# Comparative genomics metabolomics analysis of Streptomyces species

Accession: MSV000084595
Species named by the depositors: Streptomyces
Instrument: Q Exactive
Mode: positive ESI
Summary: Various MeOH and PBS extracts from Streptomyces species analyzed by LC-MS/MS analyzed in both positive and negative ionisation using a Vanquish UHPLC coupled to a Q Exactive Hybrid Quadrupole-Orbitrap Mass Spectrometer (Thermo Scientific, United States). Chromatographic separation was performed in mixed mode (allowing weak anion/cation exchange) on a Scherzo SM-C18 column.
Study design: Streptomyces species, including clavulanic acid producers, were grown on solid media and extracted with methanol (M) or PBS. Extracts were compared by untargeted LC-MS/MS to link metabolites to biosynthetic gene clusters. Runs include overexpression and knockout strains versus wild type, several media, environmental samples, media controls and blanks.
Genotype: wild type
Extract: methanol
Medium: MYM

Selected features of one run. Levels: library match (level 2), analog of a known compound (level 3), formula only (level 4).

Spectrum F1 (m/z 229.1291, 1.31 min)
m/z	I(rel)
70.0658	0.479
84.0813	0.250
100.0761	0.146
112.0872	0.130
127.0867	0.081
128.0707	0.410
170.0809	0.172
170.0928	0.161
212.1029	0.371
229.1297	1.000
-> Ion C9H17N4O3+, likely [M+H]+ of C9H16N4O3; structure open. Class: Carboxylic acids and derivatives. (p = 0.77).
Peak assignments: 229.1297 precursor | 212.1029 C9H14N3O3+ (loss of NH3) | 170.0928 C7H12N3O2+ (loss of C2H5NO) | 170.0809 C8H12NO3+ (loss of CH5N3) | 128.0707 C6H10NO2+ | 127.0867 C6H11N2O+ | 112.0872 C5H10N3+ | 100.0761 C5H10NO+ | 84.0813 C5H10N+ | 70.0658 C4H8N+

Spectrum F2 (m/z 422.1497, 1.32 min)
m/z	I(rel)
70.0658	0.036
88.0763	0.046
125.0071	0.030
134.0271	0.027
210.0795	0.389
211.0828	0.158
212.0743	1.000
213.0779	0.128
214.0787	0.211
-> No annotation.

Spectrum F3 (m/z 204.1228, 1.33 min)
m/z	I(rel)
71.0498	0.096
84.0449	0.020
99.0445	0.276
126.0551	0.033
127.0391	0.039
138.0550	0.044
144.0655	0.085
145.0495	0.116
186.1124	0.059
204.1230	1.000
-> The ion is C9H18NO4+. (p = 1.00).
Peak assignments: 204.1230 precursor | 186.1124 C9H16NO3+ (loss of H2O) | 145.0495 C6H9O4+ (loss of C3H9N) | 144.0655 C6H10NO3+ (loss of C3H8O) | 138.0550 C7H8NO2+ (loss of C2H10O2) | 127.0391 C6H7O3+ (loss of C3H11NO) | 126.0551 C6H8NO2+ (loss of C3H10O2) | 99.0445 C5H7O2+ | 84.0449 C4H6NO+ | 71.0498 C4H7O+

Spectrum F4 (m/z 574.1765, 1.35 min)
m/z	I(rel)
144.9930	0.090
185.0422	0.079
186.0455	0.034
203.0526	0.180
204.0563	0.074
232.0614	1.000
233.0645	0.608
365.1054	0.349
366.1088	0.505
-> No confident match or formula.

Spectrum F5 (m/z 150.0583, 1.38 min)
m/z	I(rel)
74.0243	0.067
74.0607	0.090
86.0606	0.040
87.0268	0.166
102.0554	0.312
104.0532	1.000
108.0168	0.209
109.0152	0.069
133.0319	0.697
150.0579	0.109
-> [M+H]+ of C5H11NO2S. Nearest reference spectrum Methionine, CSCCC(N)C(=O)O; the fit is partial, so an isomer is as likely.
Peak assignments: 150.0579 precursor | 133.0319 C5H9O2S+ (loss of NH3) | 104.0532 C4H10NS+ (loss of CH2O2) | 102.0554 C4H8NO2+ (loss of CH4S) | 87.0268 C4H7S+ (loss of CH5NO2) | 74.0607 C3H8NO+ (loss of C2H4OS) | 74.0243 C2H4NO2+ (loss of C3H8S)

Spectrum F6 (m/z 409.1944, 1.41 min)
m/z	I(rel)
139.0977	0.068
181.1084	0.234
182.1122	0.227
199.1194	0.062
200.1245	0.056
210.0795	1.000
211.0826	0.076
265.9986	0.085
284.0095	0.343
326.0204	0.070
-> Unknown.

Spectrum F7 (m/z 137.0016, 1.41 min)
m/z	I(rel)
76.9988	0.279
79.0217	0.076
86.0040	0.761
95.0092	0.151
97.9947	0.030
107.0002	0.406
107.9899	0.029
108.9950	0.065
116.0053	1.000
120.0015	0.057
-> Unassigned.

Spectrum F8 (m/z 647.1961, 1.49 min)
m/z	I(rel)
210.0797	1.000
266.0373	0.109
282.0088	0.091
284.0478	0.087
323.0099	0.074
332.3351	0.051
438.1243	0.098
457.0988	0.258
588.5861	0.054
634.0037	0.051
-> Not annotated.

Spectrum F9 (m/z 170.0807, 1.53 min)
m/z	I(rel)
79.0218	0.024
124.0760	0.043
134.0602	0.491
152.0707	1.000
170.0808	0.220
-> [M+H]+ of C8H11NO3: pyridoxine, Cc1ncc(CO)c(CO)c1O. (p = 0.90).
Peak assignments: 170.0808 precursor | 152.0707 C8H10NO2+ (loss of H2O) | 134.0602 C8H8NO+ (loss of 2 H2O) | 124.0760 C7H10NO+ (loss of CH2O2)
Chance of each structure for C8H11NO3 [M+H]+: pyridoxine, Cc1ncc(CO)c(CO)c1O, p=90% | something else, p=10%

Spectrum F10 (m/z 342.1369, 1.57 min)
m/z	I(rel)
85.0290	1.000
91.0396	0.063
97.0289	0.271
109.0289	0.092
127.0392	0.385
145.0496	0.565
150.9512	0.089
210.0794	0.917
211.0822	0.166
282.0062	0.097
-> Level 4: C16H24NO5S+.
Peak assignments: 210.0794 C7H16NO4S+ | 145.0496 C6H9O4+ | 127.0392 C6H7O3+ | 109.0289 C6H5O2+ | 97.0289 C5H5O2+ | 91.0396 C3H7O3+ | 85.0290 C4H5O2+

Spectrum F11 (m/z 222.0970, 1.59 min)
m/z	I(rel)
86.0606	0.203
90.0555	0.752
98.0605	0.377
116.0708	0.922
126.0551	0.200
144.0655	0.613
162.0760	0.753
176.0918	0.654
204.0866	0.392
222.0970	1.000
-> Ion C8H16NO6+, likely [M+H]+ of C8H15NO6; structure open. Class: Carboxylic acids and derivatives. (p = 1.00).
Peak assignments: 222.0970 precursor | 204.0866 C8H14NO5+ (loss of H2O) | 176.0918 C7H14NO4+ (loss of CH2O2) | 162.0760 C6H12NO4+ (loss of C2H4O2) | 144.0655 C6H10NO3+ (loss of C2H6O3) | 126.0551 C6H8NO2+ (loss of C2H8O4) | 116.0708 C5H10NO2+ | 98.0605 C5H8NO+ | 90.0555 C3H8NO2+ | 86.0606 C4H8NO+

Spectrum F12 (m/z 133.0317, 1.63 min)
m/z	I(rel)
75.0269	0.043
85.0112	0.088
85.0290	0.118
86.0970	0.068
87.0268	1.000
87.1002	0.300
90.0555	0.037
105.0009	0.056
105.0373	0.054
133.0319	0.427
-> Ion C5H9O2S+, likely [M+H]+ of C5H8O2S; structure open. (p = 0.92).
Peak assignments: 133.0319 precursor | 105.0373 C4H9OS+ (loss of CO) | 105.0009 C3H5O2S+ (loss of C2H4) | 87.0268 C4H7S+ (loss of CH2O2) | 85.0290 C4H5O2+ (loss of CH4S) | 85.0112 C4H5S+ (loss of CH4O2) | 75.0269 C3H7S+ (loss of C2H2O2)
Chance of each structure for C5H8O2S [M+H]+: 3-methylsulfanyloxolan-2-one, CSC1CCOC1=O, p=49% | C=CCOC(=O)SC (in silico), p=4% | something else, p=47%
